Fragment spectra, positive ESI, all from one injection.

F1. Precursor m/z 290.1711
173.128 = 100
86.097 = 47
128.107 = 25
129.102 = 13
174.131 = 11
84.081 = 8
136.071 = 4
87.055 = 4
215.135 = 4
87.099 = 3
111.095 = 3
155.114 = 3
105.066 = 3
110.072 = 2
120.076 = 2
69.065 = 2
C12H24N3O5+; most likely C12H23N3O5 as [M+H]+. No structure assigned. Retention 35 s.
Ranked candidates for C12H23N3O5 [M+H]+: Ser-Leu-Ala, CC(C)CC(NC(=O)C(N)CO)C(=O)NC(C)C(=O)O 0.09; Ser-Ile-Ala, CCC(C)C(NC(=O)C(N)CO)C(=O)NC(C)C(=O)O 0.07; none of these 0.84
Peaks: 173.128 = C8H17N2O2+; 136.071 = C3H10N3O3+; 129.102 = C6H13N2O+; 128.107 = C7H14NO+; 86.097 = C5H12N+; 84.081 = C5H10N+

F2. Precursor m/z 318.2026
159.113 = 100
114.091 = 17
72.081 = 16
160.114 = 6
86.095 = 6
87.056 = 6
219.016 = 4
C14H28N3O5+; most likely C14H27N3O5 as [M+H]+. No structure assigned. Class: Carboxylic acids and derivatives. Retention 156 s.
Ranked candidates for C14H27N3O5 [M+H]+: Ser-Val-Leu, CC(C)CC(NC(=O)C(NC(=O)C(N)CO)C(C)C)C(=O)O 0.15; Ser-Val-Ile, CCC(C)C(NC(=O)C(NC(=O)C(N)CO)C(C)C)C(=O)O 0.12; none of these 0.73
Peaks: 159.113 = C7H15N2O2+; 114.091 = C6H12NO+; 87.056 = C3H7N2O+; 86.095 = C5H12N+; 72.081 = C4H10N+

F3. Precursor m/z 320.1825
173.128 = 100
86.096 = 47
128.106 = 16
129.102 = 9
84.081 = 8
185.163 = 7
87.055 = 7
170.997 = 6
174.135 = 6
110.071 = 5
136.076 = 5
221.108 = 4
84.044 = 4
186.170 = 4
C13H26N3O6+; most likely C13H25N3O6 as [M+H]+. No structure assigned. Retention 30 s.
Ranked candidates for C13H25N3O6 [M+H]+: Ser-Ile-Thr, CCC(C)C(NC(=O)C(N)CO)C(=O)NC(C(=O)O)C(C)O 0.26; Ser-Leu-Thr, CC(C)CC(NC(=O)C(N)CO)C(=O)NC(C(=O)O)C(C)O 0.11; none of these 0.63
Peaks: 185.163 = C10H21N2O+; 173.128 = C8H17N2O2+; 136.076 = C8H10NO+; 129.102 = C6H13N2O+; 128.106 = C7H14NO+; 110.071 = C5H8N3+; 87.055 = C3H7N2O+; 86.096 = C5H12N+; 84.081 = C5H10N+

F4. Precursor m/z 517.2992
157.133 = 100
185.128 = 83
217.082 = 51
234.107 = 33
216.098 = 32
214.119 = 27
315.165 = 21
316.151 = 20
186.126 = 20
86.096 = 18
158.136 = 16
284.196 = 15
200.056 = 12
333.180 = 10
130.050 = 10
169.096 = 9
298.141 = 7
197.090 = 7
C22H41N6O8+; most likely C22H40N6O8 as [M+H]+. No structure assigned. Class: Carboxylic acids and derivatives. Retention 167 s.
Peaks: 316.151 = C13H22N3O6+; 315.165 = C13H23N4O5+; 298.141 = C13H20N3O5+; 234.107 = C8H16N3O5+; 216.098 = C8H14N3O4+; 214.119 = C9H16N3O3+; 186.126 = C13H16N+; 185.128 = C9H17N2O2+; 169.096 = C8H13N2O2+; 157.133 = C8H17N2O+; 130.050 = C5H8NO3+; 86.096 = C5H12N+

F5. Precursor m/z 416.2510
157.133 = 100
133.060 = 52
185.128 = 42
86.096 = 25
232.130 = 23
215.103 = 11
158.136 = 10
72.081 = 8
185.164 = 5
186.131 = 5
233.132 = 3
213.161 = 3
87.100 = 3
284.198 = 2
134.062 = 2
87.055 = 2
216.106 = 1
C18H34N5O6+; most likely C18H33N5O6 as [M+H]+. No structure assigned. Class: Polypeptides. Retention 63 s.
Ranked candidates for C18H33N5O6 [M+H]+: CC(C)CC(NC(=O)C(C)N)C(=O)NC(C(=O)NC(CC(N)=O)C(=O)O)C(C)C (in silico) 0.07; CCC(C)C(NC(=O)C(C)N)C(=O)NC(C(=O)NC(CC(N)=O)C(=O)O)C(C)C (in silico) 0.04; none of these 0.89
Peaks: 232.130 = C9H18N3O4+; 215.103 = C9H15N2O4+; 185.164 = C10H21N2O+; 185.128 = C9H17N2O2+; 157.133 = C8H17N2O+; 133.060 = C4H9N2O3+; 86.096 = C5H12N+; 72.081 = C4H10N+

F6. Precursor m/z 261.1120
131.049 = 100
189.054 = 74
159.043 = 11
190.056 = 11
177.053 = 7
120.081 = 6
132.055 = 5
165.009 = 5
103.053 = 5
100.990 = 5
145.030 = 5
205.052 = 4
Composition C15H17O4+; not identified further. Class: Coumarins and derivatives. Retention 122 s.
Peaks: 189.054 = C11H9O3+; 177.053 = C10H9O3+; 159.043 = C10H7O2+; 131.049 = C9H7O+; 103.053 = C8H7+

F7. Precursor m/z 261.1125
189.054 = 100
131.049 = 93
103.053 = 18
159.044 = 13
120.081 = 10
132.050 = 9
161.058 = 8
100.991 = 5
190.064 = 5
Level 2: Meranzin | C15H18O5 | [M+H-H2O]+ | COc1ccc2ccc(=O)oc2c1CC(O)C(C)(C)O. Belongs to Phenylpropanoids and polyketides / Coumarins and derivatives. Retention 153 s.
Peaks: 189.054 = C11H9O3+; 161.058 = C10H9O2+; 159.044 = C10H7O2+; 131.049 = C9H7O+; 103.053 = C8H7+

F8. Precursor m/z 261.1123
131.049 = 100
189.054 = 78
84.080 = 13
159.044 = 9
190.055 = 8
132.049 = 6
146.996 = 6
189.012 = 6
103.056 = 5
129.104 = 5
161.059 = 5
Level 4: C15H17O4+. Retention 91 s.
Peaks: 189.054 = C11H9O3+; 161.059 = C10H9O2+; 159.044 = C10H7O2+; 131.049 = C9H7O+

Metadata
Source given for the study: food metagenome
MS platform: maXis
Preparation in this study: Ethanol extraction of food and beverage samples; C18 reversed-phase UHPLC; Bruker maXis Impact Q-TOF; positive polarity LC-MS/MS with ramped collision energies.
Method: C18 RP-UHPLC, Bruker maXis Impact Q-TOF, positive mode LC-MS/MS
Material: food and beverage
Extract: ethanol
Data set: Global Foodomics dataset 3500
Tags: food
MassIVE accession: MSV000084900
